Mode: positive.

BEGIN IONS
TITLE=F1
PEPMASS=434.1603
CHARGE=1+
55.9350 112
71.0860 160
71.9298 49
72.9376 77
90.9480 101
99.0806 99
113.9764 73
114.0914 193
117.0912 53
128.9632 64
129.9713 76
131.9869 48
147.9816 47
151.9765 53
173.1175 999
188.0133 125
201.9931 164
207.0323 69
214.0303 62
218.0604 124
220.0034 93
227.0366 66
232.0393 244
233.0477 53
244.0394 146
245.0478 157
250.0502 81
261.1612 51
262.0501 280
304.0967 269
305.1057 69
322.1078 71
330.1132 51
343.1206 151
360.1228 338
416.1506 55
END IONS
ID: C25H24NO6+ fits the precursor and fragments; [M+H]+ of C25H23NO6. Structure not assigned. Eluted at 5.8 min.
Fragment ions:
  71.0860: C5H11+
  99.0806: C6H11O+
  114.0914: C6H12NO+
  117.0912: C6H13O2+
  218.0604: C15H8NO+
  250.0502: C15H8NO3+ loss of C10H16O3
  304.0967: C19H14NO3+ loss of C6H10O3
  322.1078: C19H16NO4+ loss of C6H8O2
  330.1132: C21H16NO3+ loss of C4H8O3
  343.1206: C22H17NO3+•
  360.1228: C22H18NO4+ loss of C3H6O2
  416.1506: C25H22NO5+ loss of H2O

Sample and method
Acquired on: Q Exactive
Run details: material: Burger; method: reverse phase C18, positive ESI, Q Exactive; extract: methanol-water 1:1
Study: Burger ingredients common human diet
Accession: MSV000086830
